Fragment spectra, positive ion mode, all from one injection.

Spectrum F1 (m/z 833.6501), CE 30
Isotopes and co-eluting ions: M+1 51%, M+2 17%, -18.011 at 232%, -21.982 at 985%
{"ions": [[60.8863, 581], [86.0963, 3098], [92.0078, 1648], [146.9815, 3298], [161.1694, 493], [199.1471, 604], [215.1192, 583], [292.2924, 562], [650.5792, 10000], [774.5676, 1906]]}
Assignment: Likely formula C47H91N2O6P ([M+Na]+, ion C47H91N2NaO6P+). Class: Sphingolipids. Estimated probability 0.96. RT = 20.9 min.
Peak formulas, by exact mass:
  m/z 86.0963 C5H12N+
  m/z 146.9815 C2H5NaO4P+
  m/z 199.1471 C15H19+

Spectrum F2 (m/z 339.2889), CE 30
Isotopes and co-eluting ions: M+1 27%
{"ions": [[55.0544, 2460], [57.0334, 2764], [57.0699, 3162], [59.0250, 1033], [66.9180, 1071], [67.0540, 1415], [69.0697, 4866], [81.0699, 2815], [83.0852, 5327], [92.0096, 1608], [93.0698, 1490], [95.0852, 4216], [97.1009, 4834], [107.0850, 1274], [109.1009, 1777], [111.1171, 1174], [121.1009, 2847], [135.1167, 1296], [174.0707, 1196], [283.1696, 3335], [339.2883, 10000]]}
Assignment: Ion formula C21H39O3+; adduct and structure open. Estimated probability 1.00. RT = 21.0 min.
Peak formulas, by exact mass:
  m/z 55.0544 C4H7+
  m/z 57.0334 C3H5O+
  m/z 57.0699 C4H9+
  m/z 67.0540 C5H7+
  m/z 69.0697 C5H9+
  m/z 81.0699 C6H9+
  m/z 83.0852 C6H11+
  m/z 93.0698 C7H9+
  m/z 95.0852 C7H11+
  m/z 97.1009 C7H13+
  m/z 107.0850 C8H11+
  m/z 109.1009 C8H13+
  m/z 111.1171 C8H15+
  m/z 121.1009 C9H13+
  m/z 135.1167 C10H15+
  m/z 339.2883 precursor

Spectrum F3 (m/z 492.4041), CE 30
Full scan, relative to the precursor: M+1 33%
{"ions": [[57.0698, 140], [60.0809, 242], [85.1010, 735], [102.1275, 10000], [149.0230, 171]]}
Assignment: Tentative composition C30H54NO4+. Estimated probability 0.81. RT = 21.0 min.
Peak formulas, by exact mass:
  m/z 85.1010 C6H13+

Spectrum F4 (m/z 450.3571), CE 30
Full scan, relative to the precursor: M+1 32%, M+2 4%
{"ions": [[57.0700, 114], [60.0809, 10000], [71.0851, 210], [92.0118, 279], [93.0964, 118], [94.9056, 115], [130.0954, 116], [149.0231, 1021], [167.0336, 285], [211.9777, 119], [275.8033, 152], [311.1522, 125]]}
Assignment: Ion formula C27H48NO4+; adduct and structure open. Estimated probability 0.97. RT = 20.8 min.
Peak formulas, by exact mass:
  m/z 60.0809 C3H10N+
  m/z 149.0231 C8H5O3+

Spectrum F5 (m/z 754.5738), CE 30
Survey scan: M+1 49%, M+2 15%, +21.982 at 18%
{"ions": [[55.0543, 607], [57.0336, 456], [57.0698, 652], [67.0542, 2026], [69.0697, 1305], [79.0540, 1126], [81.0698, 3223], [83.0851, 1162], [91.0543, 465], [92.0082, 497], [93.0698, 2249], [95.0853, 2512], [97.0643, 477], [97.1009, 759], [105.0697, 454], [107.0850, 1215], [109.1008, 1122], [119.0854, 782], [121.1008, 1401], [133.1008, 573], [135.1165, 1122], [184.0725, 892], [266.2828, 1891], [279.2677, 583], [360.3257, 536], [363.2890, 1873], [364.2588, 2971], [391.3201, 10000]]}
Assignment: Ion formula C43H81NO7P+; adduct and structure open. Class: Glycerophospholipids. Estimated probability 1.00. RT = 21.0 min.
Peak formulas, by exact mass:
  m/z 55.0543 C4H7+
  m/z 57.0336 C3H5O+
  m/z 57.0698 C4H9+
  m/z 67.0542 C5H7+
  m/z 69.0697 C5H9+
  m/z 79.0540 C6H7+
  m/z 81.0698 C6H9+
  m/z 83.0851 C6H11+
  m/z 91.0543 C7H7+
  m/z 93.0698 C7H9+
  m/z 95.0853 C7H11+
  m/z 97.0643 C6H9O+
  m/z 97.1009 C7H13+
  m/z 105.0697 C8H9+
  m/z 107.0850 C8H11+
  m/z 109.1008 C8H13+
  m/z 119.0854 C9H11+
  m/z 121.1008 C9H13+
  m/z 133.1008 C10H13+
  m/z 135.1165 C10H15+
  m/z 184.0725 C5H15NO4P+
  m/z 266.2828 C18H36N+
  m/z 279.2677 C19H35O+
  m/z 360.3257 C24H42NO+
  m/z 363.2890 C23H39O3+
  m/z 364.2588 C22H36O4+•
  m/z 391.3201 C25H43O3+

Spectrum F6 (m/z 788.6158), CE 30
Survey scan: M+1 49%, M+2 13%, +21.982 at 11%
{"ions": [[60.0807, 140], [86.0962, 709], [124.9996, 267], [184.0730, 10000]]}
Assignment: [M+H]+ of PC 36:1, C44H86NO8P. Estimated probability 0.96. RT = 20.9 min.
Peak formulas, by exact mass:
  m/z 86.0962 C5H12N+
  m/z 184.0730 C5H15NO4P+

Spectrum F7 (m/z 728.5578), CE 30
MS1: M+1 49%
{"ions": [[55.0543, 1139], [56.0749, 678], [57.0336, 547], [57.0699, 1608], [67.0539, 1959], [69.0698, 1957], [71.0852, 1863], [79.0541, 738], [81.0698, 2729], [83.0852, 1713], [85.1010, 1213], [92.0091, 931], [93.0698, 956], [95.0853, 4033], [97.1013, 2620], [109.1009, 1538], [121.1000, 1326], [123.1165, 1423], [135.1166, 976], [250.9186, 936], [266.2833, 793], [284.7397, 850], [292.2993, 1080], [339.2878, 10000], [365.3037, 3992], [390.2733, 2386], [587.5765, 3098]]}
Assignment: Ion formula C41H79NO7P+; adduct and structure open. Class: Glycerophospholipids. Estimated probability 1.00. RT = 20.8 min.
Peak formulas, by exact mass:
  m/z 55.0543 C4H7+
  m/z 57.0336 C3H5O+
  m/z 57.0699 C4H9+
  m/z 67.0539 C5H7+
  m/z 69.0698 C5H9+
  m/z 71.0852 C5H11+
  m/z 79.0541 C6H7+
  m/z 81.0698 C6H9+
  m/z 83.0852 C6H11+
  m/z 85.1010 C6H13+
  m/z 93.0698 C7H9+
  m/z 95.0853 C7H11+
  m/z 97.1013 C7H13+
  m/z 109.1009 C8H13+
  m/z 121.1000 C9H13+
  m/z 123.1165 C9H15+
  m/z 135.1166 C10H15+
  m/z 266.2833 C18H36N+
  m/z 292.2993 C20H38N+
  m/z 339.2878 C21H39O3+
  m/z 365.3037 C23H41O3+
  m/z 587.5765 C40H75O2+

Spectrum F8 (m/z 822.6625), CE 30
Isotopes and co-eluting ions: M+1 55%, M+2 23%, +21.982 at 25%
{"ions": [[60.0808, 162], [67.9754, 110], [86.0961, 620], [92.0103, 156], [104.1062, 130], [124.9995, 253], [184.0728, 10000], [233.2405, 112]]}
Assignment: No confident match or formula. RT = 20.9 min

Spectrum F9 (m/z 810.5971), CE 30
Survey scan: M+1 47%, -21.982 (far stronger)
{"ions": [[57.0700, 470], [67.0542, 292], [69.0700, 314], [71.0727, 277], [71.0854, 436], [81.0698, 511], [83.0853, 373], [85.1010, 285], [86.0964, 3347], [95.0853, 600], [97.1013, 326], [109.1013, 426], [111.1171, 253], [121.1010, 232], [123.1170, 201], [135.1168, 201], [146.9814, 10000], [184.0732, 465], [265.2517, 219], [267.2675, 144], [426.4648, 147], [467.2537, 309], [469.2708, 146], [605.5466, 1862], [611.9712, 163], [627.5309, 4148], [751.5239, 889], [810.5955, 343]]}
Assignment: [M+Na]+ of PC 36:1, C44H86NO8P. This ion alone may not settle the call. Estimated probability 0.90. RT = 20.9 min.
Peak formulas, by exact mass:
  m/z 57.0700 C4H9+
  m/z 71.0854 C5H11+
  m/z 81.0698 C6H9+
  m/z 86.0964 C5H12N+
  m/z 95.0853 C7H11+
  m/z 109.1013 C8H13+
  m/z 146.9814 C2H5NaO4P+
  m/z 605.5466 C37H74NaO4+
  m/z 751.5239 C41H77NaO8P+ (loss of C3H9N)
  m/z 810.5955 precursor

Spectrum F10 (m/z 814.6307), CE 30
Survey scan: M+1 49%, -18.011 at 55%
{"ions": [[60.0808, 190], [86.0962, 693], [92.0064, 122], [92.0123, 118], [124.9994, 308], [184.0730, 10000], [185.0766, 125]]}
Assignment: phosphatidylcholine; PC 38:2; C46H88NO8P; [M+H]+. RT = 20.8 min.
Peak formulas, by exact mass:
  m/z 86.0962 C5H12N+
  m/z 184.0730 C5H15NO4P+

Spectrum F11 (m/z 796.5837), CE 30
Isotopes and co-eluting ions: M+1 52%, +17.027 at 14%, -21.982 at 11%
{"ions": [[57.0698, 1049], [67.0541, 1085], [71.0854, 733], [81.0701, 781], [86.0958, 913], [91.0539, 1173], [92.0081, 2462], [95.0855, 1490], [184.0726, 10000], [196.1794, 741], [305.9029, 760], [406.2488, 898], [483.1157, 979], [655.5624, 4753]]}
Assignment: Ion formula C45H83NO8P+; adduct and structure open. Class: Glycerophospholipids. Estimated probability 0.93. RT = 20.9 min.
Peak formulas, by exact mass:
  m/z 57.0698 C4H9+
  m/z 67.0541 C5H7+
  m/z 71.0854 C5H11+
  m/z 81.0701 C6H9+
  m/z 86.0958 C5H12N+
  m/z 91.0539 C7H7+
  m/z 95.0855 C7H11+
  m/z 184.0726 C5H15NO4P+
  m/z 406.2488 C23H37NO3P+
  m/z 655.5624 C43H75O4+

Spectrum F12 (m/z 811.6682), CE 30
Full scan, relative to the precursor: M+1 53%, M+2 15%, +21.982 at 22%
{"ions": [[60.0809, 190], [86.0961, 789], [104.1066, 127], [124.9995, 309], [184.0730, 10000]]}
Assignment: sphingomyelin; SM 42:3;O2; C47H91N2O6P; [M+H]+. RT = 21.0 min.
Peak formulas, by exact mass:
  m/z 86.0961 C5H12N+
  m/z 184.0730 C5H15NO4P+

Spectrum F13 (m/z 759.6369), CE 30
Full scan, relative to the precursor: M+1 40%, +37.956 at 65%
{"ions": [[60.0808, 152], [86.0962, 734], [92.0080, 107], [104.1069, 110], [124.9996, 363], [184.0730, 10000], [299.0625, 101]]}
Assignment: Fragments are those of a sphingomyelin. Mass fits SM 38:1;O2, C43H87N2O6P, as [M+H]+. RT = 20.8 min.
Peak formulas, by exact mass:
  m/z 86.0962 C5H12N+
  m/z 184.0730 C5H15NO4P+

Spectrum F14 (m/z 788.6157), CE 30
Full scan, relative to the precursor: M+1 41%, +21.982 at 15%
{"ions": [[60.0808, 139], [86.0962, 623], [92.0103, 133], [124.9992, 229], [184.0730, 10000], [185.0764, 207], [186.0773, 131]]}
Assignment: Fragments are those of a phosphatidylcholine. Mass fits PC 36:1, C44H86NO8P, as [M+H]+. RT = 21.0 min.
Peak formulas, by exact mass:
  m/z 86.0962 C5H12N+
  m/z 184.0730 C5H15NO4P+

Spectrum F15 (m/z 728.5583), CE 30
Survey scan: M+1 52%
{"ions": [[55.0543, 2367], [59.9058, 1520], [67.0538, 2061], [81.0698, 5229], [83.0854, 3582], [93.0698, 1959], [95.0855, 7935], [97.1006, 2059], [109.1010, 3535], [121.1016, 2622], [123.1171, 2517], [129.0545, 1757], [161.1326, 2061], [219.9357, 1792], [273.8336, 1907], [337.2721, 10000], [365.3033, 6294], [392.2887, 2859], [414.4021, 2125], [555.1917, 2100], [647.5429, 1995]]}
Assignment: Ion formula C41H79NO7P+; adduct and structure open. Class: Glycerophospholipids. Estimated probability 1.00. RT = 21.0 min.
Peak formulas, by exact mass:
  m/z 55.0543 C4H7+
  m/z 67.0538 C5H7+
  m/z 81.0698 C6H9+
  m/z 83.0854 C6H11+
  m/z 93.0698 C7H9+
  m/z 95.0855 C7H11+
  m/z 97.1006 C7H13+
  m/z 109.1010 C8H13+
  m/z 121.1016 C9H13+
  m/z 123.1171 C9H15+
  m/z 129.0545 C6H9O3+
  m/z 161.1326 C12H17+
  m/z 337.2721 C21H37O3+
  m/z 365.3033 C23H41O3+

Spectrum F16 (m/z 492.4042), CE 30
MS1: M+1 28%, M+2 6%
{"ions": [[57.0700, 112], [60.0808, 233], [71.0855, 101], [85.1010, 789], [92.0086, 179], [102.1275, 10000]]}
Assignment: Tentative composition C30H54NO4+. Estimated probability 0.81. RT = 20.8 min.
Peak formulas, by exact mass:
  m/z 85.1010 C6H13+

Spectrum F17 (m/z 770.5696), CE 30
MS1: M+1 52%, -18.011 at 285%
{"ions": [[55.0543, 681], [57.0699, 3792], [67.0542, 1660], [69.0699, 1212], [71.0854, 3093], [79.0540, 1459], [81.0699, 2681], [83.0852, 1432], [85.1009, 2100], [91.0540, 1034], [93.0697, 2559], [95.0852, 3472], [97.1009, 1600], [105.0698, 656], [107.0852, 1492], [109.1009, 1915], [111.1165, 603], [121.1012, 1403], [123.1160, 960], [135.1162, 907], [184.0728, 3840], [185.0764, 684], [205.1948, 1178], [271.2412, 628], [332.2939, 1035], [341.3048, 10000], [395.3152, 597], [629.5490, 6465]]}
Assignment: Ion formula C43H81NO8P+; adduct and structure open. Class: Glycerophospholipids. Estimated probability 1.00. RT = 20.8 min.
Peak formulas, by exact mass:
  m/z 55.0543 C4H7+
  m/z 57.0699 C4H9+
  m/z 67.0542 C5H7+
  m/z 69.0699 C5H9+
  m/z 71.0854 C5H11+
  m/z 79.0540 C6H7+
  m/z 81.0699 C6H9+
  m/z 83.0852 C6H11+
  m/z 85.1009 C6H13+
  m/z 91.0540 C7H7+
  m/z 93.0697 C7H9+
  m/z 95.0852 C7H11+
  m/z 97.1009 C7H13+
  m/z 105.0698 C8H9+
  m/z 107.0852 C8H11+
  m/z 109.1009 C8H13+
  m/z 111.1165 C8H15+
  m/z 121.1012 C9H13+
  m/z 123.1160 C9H15+
  m/z 135.1162 C10H15+
  m/z 184.0728 C5H15NO4P+
  m/z 205.1948 C15H25+
  m/z 271.2412 C20H31+
  m/z 332.2939 C22H38NO+
  m/z 341.3048 C21H41O3+
  m/z 395.3152 C24H43O4+
  m/z 629.5490 C41H73O4+

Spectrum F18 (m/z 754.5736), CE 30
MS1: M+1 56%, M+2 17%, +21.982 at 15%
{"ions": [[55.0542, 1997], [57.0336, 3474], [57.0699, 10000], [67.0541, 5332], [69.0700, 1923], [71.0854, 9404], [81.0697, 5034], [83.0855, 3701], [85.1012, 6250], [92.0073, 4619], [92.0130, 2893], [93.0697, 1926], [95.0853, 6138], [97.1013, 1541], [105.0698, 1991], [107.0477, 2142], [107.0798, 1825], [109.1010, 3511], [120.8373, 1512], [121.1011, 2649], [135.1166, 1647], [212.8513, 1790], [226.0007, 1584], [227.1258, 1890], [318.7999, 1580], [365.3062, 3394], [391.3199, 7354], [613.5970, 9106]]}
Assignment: Likely formula C43H80NO7P ([M+H]+, ion C43H81NO7P+). Class: Glycerophospholipids. Estimated probability 0.71. RT = 20.9 min.
Peak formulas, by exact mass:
  m/z 55.0542 C4H7+
  m/z 57.0336 C3H5O+
  m/z 57.0699 C4H9+
  m/z 67.0541 C5H7+
  m/z 69.0700 C5H9+
  m/z 71.0854 C5H11+
  m/z 81.0697 C6H9+
  m/z 83.0855 C6H11+
  m/z 85.1012 C6H13+
  m/z 93.0697 C7H9+
  m/z 95.0853 C7H11+
  m/z 97.1013 C7H13+
  m/z 105.0698 C8H9+
  m/z 109.1010 C8H13+
  m/z 121.1011 C9H13+
  m/z 135.1166 C10H15+
  m/z 365.3062 C26H39N+•
  m/z 391.3199 C25H43O3+

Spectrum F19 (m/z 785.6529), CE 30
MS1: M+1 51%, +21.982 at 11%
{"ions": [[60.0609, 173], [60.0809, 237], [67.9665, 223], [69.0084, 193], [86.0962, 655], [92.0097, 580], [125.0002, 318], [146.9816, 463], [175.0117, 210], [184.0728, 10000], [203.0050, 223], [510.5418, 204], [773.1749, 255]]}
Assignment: [M+H]+ of SM 40:2;O2, C45H89N2O6P. Estimated probability 0.95. RT = 20.9 min.
Peak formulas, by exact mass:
  m/z 86.0962 C5H12N+
  m/z 184.0728 C5H15NO4P+

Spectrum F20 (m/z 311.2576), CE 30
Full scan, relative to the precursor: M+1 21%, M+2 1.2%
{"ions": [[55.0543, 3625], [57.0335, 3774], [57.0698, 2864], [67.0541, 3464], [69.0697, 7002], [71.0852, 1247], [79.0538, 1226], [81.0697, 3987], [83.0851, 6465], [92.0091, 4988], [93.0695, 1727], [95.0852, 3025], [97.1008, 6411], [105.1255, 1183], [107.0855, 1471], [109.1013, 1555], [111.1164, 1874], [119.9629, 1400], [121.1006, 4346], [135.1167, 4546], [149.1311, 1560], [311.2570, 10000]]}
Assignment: Ion formula C19H35O3+; adduct and structure open. Class: Glycerolipids. Estimated probability 1.00. RT = 21.0 min.
Peak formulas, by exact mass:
  m/z 55.0543 C4H7+
  m/z 57.0335 C3H5O+
  m/z 57.0698 C4H9+
  m/z 67.0541 C5H7+
  m/z 69.0697 C5H9+
  m/z 71.0852 C5H11+
  m/z 79.0538 C6H7+
  m/z 81.0697 C6H9+
  m/z 83.0851 C6H11+
  m/z 93.0695 C7H9+
  m/z 95.0852 C7H11+
  m/z 97.1008 C7H13+
  m/z 107.0855 C8H11+
  m/z 109.1013 C8H13+
  m/z 111.1164 C8H15+
  m/z 121.1006 C9H13+
  m/z 135.1167 C10H15+
  m/z 149.1311 C11H17+
  m/z 311.2570 precursor

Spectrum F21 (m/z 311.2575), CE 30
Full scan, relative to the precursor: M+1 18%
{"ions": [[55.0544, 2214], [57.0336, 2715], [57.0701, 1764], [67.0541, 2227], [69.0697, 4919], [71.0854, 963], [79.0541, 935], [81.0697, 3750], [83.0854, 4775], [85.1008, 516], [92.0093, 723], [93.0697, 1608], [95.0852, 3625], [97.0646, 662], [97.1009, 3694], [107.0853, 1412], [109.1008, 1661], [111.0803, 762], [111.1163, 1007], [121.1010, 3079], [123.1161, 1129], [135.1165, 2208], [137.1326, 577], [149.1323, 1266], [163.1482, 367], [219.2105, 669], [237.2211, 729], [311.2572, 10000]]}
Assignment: Ion formula C19H35O3+; adduct and structure open. Class: Glycerolipids. May be an in-source fragment. Estimated probability 1.00. RT = 20.8 min.
Peak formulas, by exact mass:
  m/z 55.0544 C4H7+
  m/z 57.0336 C3H5O+
  m/z 57.0701 C4H9+
  m/z 67.0541 C5H7+
  m/z 69.0697 C5H9+
  m/z 71.0854 C5H11+
  m/z 79.0541 C6H7+
  m/z 81.0697 C6H9+
  m/z 83.0854 C6H11+
  m/z 85.1008 C6H13+
  m/z 93.0697 C7H9+
  m/z 95.0852 C7H11+
  m/z 97.0646 C6H9O+
  m/z 97.1009 C7H13+
  m/z 107.0853 C8H11+
  m/z 109.1008 C8H13+
  m/z 111.0803 C7H11O+
  m/z 111.1163 C8H15+
  m/z 121.1010 C9H13+
  m/z 123.1161 C9H15+
  m/z 135.1165 C10H15+
  m/z 137.1326 C10H17+
  m/z 149.1323 C11H17+
  m/z 163.1482 C12H19+
  m/z 219.2105 C16H27+ (loss of C3H8O3)
  m/z 237.2211 C16H29O+ (loss of C3H6O2)
  m/z 311.2572 precursor

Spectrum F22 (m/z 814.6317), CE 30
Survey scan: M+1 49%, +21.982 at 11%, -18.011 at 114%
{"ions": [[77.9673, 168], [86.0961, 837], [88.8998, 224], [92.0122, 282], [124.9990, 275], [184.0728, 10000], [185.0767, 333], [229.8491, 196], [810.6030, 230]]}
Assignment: Lipid: PC 38:2 (C46H88NO8P, [M+H]+). RT = 21.0 min.
Peak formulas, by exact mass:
  m/z 86.0961 C5H12N+
  m/z 184.0728 C5H15NO4P+

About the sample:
Organism or sample type: Mus musculus
Acquired on: Thermo Q Exactive Orbitrap
Sample metadata: time: 96 h; treatment: iso-FA 16:0[D7] tracer; material: differentiated adipocytes (cultured cells); cobalamin: 500 nM; strain: 3T3-L1; dose: 100 uM; genotype: Bckdha knockout
Data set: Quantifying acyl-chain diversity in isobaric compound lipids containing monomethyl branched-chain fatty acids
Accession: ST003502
